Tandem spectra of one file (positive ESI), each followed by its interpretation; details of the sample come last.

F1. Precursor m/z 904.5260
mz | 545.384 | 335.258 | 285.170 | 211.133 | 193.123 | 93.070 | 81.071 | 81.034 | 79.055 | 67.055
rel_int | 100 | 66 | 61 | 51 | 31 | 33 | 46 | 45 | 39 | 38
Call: Assigned ions: 545.384 C33H53O6+, 335.258 C21H35O3+, 285.170 C15H25O5+, 211.133 C12H19O3+. C45H78NO17+; most likely C45H74O17 as [M+NH4]+. No structure assigned. Energy setting: 27.5.

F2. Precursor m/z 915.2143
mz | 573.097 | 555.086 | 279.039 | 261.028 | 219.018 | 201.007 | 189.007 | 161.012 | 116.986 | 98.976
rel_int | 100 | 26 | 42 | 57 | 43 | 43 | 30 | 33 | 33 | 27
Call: No annotation. Energy setting: 27.5.

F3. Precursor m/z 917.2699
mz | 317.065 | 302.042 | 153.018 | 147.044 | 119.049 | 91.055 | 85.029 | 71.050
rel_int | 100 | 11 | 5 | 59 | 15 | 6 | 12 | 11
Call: Assigned ions: 317.065 C16H13O7+, 147.044 C9H7O2+. Composition C43H49O22+; not identified further. Class: Flavonoids. Energy setting: 27.5.

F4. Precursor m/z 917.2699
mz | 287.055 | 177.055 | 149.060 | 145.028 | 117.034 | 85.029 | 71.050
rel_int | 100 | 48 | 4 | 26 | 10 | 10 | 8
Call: Peaks explained: 287.055 C15H11O6+, 177.055 C10H9O3+. Composition C43H49O22+; not identified further. Class: Flavonoids. Energy setting: 27.5.

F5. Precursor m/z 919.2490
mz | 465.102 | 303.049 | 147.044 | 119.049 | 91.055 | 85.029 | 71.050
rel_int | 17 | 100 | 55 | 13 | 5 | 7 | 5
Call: Composition C42H47O23+; not identified further. Class: Flavonoids. Energy setting: 27.5.

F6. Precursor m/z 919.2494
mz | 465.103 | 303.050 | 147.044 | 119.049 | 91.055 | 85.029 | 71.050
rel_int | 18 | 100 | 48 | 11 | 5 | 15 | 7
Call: Composition C42H47O23+; not identified further. Class: Flavonoids. Energy setting: 27.5.

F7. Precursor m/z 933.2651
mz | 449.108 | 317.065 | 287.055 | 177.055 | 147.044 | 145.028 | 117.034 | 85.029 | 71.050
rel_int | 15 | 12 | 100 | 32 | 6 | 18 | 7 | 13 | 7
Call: Main product ions: 449.108 C21H21O11+, 317.065 C16H13O7+, 287.055 C15H11O6+, 177.055 C10H9O3+, 145.028 C9H5O2+, 85.029 C4H5O2+. Composition C43H49O23+; not identified further. Class: Flavonoids. Energy setting: 27.5.

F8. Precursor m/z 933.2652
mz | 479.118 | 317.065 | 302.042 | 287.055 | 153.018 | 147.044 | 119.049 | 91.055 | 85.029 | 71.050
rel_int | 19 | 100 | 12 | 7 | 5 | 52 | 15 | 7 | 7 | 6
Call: Assigned ions: 479.118 C22H23O12+, 317.065 C16H13O7+, 147.044 C9H7O2+. Composition C43H49O23+; not identified further. Class: Flavonoids. Energy setting: 27.5.

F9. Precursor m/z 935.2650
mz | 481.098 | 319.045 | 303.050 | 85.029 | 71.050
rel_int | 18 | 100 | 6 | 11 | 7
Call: Assigned ions: 481.098 C21H21O13+, 319.045 C15H11O8+, 85.029 C4H5O2+, 71.050 C4H7O+. Composition C39H51O26+; not identified further. Energy setting: 27.5.

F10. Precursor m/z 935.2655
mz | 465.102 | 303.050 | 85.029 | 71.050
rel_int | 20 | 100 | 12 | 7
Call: Main product ions: 465.102 C21H21O12+, 303.050 C15H11O7+, 85.029 C4H5O2+, 71.050 C4H7O+. Composition C39H51O26+; not identified further. Class: Flavonoids. Energy setting: 27.5.

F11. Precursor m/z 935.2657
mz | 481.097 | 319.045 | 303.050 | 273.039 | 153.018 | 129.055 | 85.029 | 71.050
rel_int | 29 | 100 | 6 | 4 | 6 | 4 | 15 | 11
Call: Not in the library, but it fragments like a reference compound (CC1OC(OCC2OC(Oc3c(-c4ccc(O)cc4)oc4cc(OC5OC(CO)C(O)C(O)C5OC5OC(C)C(O)C(O)C5O)cc(O)c4c3=O)C(O)C(O)C2O)C(O)C(O)C1O) offset by +31.9898 = +O2. (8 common, 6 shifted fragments) Likely C39H50O26, observed as [M+H]+. Reads as two more oxygens. Treat the relationship as a lead only. Energy setting: 27.5.

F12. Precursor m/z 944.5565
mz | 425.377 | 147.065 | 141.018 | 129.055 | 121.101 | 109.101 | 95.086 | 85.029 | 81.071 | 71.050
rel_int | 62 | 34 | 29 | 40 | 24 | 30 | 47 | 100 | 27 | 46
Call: Fragments: 425.377 C30H49O+, 95.086 C7H11+, 85.029 C4H5O2+. [M+NH4]+ of C48H78O17; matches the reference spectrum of CC1OC(OC2C(OC3C(OC4CCC5(C)C(CCC6(C)C5CC=C5C7CC(C)(C)CC(O)C7(C)CCC56C)C4(C)C)OC(C(=O)O)C(O)C3O)OC(CO)C(O)C2O)C(O)C(O)C1O. Regioisomers cannot be ruled out by MS2. Compound class: Lipids and lipid-like molecules / Prenol lipids. Energy setting: 27.5.

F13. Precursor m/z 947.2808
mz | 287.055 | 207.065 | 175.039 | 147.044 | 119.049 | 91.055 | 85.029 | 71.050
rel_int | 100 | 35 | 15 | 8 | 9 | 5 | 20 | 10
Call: Fragment formulas: 287.055 C15H11O6+, 207.065 C11H11O4+, 175.039 C10H7O3+, 85.029 C4H5O2+. Composition C44H51O23+; not identified further. Class: Flavonoids. Energy setting: 27.5.

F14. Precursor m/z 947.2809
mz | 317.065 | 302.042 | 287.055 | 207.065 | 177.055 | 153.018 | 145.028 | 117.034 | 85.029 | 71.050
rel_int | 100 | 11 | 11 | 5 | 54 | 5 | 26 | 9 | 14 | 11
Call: Peaks explained: 317.065 C16H13O7+, 287.055 C15H11O6+, 177.055 C10H9O3+, 145.028 C9H5O2+, 85.029 C4H5O2+, 71.050 C4H7O+. Composition C44H51O23+; not identified further. Class: Flavonoids. Energy setting: 27.5.

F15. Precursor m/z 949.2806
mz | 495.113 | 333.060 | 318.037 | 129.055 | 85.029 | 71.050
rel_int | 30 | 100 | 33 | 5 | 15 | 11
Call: Main product ions: 495.113 C22H23O13+, 333.060 C16H13O8+, 85.029 C4H5O2+. Composition C40H53O26+; not identified further. Class: Flavonoids. Energy setting: 27.5.

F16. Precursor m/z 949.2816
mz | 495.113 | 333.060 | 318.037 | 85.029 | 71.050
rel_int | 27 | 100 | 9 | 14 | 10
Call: Assigned ions: 495.113 C22H23O13+, 333.060 C16H13O8+. Composition C40H53O26+; not identified further. Class: Flavonoids. Energy setting: 27.5.

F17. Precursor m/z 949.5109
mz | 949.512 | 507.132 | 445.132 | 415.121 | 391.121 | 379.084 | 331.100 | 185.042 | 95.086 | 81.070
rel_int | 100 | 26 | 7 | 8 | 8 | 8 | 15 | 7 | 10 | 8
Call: Fragments: 507.132 C18H28NaO15+, 331.100 C12H20NaO9+, 95.086 C7H11+. CC1OC(OC2C(OC3C(OC4CCC5(C)C(CCC6(C)C5CC=C5C7CC(C)(C)CC(O)C7(C)CCC56C)C4(C)C)OC(C(=O)O)C(O)C3O)OC(CO)C(O)C2O)C(O)C(O)C1O or a close isomer (C48H78O17, [M+Na]+). Energy setting: 27.5.
Candidates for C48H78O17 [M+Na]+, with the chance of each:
CC1OC(OC2C(OC3C(OC4CCC5(C)C(CCC6(C)C5CC=C5C7CC(C)(C)CC(O)C7(C)CCC56C)C4(C)C)OC(C(=O)O)C(O)C3O)OC(CO)C(O)C2O)C(O)C(O)C1O: 1.00
none of these: 0.00

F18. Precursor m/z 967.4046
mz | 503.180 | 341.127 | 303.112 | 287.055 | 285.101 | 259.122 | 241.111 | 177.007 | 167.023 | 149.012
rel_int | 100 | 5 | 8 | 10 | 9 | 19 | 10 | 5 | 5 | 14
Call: No confident match or formula. Energy setting: 27.5.

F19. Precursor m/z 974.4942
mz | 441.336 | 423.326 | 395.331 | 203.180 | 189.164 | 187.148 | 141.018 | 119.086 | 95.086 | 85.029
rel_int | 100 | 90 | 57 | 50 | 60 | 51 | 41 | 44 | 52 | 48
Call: Fragment formulas: 441.336 C29H45O3+, 423.326 C29H43O2+, 395.331 C28H43O+, 189.164 C14H21+. C47H76NO20+; most likely C47H72O20 as [M+NH4]+. No structure assigned. Class: Prenol lipids. Energy setting: 27.5.
Candidates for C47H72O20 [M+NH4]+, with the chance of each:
Celosin H, CC1(C)CCC2(C(=O)OC3OC(CO)C(O)C(O)C3O)CCC3(C)C(=CCC4C5(C)CC(O)C(OC6OC(C(=O)O)C(O)C(OC7OCC(O)C(O)C7O)C6O)C(C)(C=O)C5CCC43C)C2C1: 0.09
CC1(C)CCC2(C(=O)OC3OC(CO)C(O)C(O)C3O)CCC3(C)C(=CCC4C5(C)CCC(OC6OC(C(=O)O)C(O)C(OC7OCC(O)C(O)C7O)C6O)C(C)(C(=O)O)C5CCC43C)C2C1 (in silico): 0.05
CC1(C)CCC2(C(=O)O)C(O)CC3(C)C(=CCC4C5(C)CCC(OC6OC(C(=O)O)C(O)C(OC7OCC(O)C(O)C7OC7OC(CO)C(O)C(O)C7O)C6O)C(C)(C=O)C5CCC43C)C2C1: 0.03
none of these: 0.83

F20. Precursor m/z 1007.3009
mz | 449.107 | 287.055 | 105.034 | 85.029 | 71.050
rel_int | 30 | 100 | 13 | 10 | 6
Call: Fragment formulas: 449.107 C21H21O11+, 287.055 C15H11O6+. Composition C46H55O25+; not identified further. Energy setting: 27.5.

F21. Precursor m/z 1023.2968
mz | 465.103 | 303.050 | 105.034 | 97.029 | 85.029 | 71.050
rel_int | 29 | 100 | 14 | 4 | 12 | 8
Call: Assigned ions: 465.103 C21H21O12+, 303.050 C15H11O7+. Composition C46H55O26+; not identified further. Class: Flavonoids. Energy setting: 27.5.

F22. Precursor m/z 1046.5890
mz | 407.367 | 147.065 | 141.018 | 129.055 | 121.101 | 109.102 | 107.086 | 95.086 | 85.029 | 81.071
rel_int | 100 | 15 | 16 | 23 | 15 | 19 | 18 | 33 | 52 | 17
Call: Fragment formulas: 407.367 C30H47+, 129.055 C6H9O3+, 95.086 C7H11+, 85.029 C4H5O2+. C52H88NO20+; most likely C52H84O20 as [M+NH4]+. No structure assigned. Energy setting: 27.5.

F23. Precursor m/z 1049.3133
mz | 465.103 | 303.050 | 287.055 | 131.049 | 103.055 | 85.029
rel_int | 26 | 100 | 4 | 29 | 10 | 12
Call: Main product ions: 465.103 C21H21O12+, 303.050 C15H11O7+, 287.055 C15H11O6+, 131.049 C9H7O+, 103.055 C8H7+, 85.029 C4H5O2+. Composition C48H57O26+; not identified further. Class: Flavonoids. Energy setting: 27.5.

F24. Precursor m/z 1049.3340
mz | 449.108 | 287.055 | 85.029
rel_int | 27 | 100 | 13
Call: Fragment formulas: 449.108 C21H21O11+, 287.055 C15H11O6+. Composition C45H61O28+; not identified further. Class: Flavonoids. Energy setting: 27.5.

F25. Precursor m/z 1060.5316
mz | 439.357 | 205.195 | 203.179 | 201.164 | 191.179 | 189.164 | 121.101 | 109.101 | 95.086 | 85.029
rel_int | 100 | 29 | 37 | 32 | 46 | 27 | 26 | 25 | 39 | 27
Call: Fragments: 439.357 C30H47O2+, 203.179 C15H23+, 191.179 C14H23+, 95.086 C7H11+. C51H82NO22+; most likely C51H78O22 as [M+NH4]+. No structure assigned. Energy setting: 27.5.

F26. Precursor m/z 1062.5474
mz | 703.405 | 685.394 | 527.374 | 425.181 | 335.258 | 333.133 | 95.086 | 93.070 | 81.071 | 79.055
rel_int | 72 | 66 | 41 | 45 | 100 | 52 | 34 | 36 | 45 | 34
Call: Assigned ions: 703.405 C39H59O11+, 685.394 C39H57O10+, 335.258 C21H35O3+, 333.133 C18H21O6+. C51H84NO22+; most likely C51H80O22 as [M+NH4]+. No structure assigned. Energy setting: 27.5.

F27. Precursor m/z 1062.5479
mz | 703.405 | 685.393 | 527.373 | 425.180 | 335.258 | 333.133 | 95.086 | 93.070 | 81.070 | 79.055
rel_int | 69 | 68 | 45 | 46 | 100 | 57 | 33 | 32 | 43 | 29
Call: Fragments: 703.405 C39H59O11+, 335.258 C21H35O3+. C51H84NO22+; most likely C51H80O22 as [M+NH4]+. No structure assigned. Energy setting: 27.5.

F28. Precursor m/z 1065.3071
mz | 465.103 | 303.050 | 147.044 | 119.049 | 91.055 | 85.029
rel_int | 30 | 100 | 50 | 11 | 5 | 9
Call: Fragment formulas: 465.103 C21H21O12+, 303.050 C15H11O7+, 147.044 C9H7O2+, 119.049 C8H7O+, 91.055 C7H7+, 85.029 C4H5O2+. Composition C48H57O27+; not identified further. Class: Flavonoids. Energy setting: 27.5.

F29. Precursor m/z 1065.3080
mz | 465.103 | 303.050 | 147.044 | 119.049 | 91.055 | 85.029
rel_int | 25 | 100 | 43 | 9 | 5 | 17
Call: Fragment formulas: 465.103 C21H21O12+, 303.050 C15H11O7+, 147.044 C9H7O2+, 119.049 C8H7O+, 91.055 C7H7+, 85.029 C4H5O2+. Composition C48H57O27+; not identified further. Class: Flavonoids. Energy setting: 27.5.

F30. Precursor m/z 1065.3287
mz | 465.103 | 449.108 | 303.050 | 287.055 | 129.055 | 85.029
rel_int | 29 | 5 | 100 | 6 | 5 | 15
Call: Fragments: 465.103 C21H21O12+, 303.050 C15H11O7+, 287.055 C15H11O6+, 85.029 C4H5O2+. Composition C45H61O29+; not identified further. Class: Flavonoids. Energy setting: 27.5.

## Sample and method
Study organism: Sesbania cannabina
Mass spectrometer: Q Exactive
Study: Reference metabolome of Sesbania cannabina, several tissues, redundant spectra removed
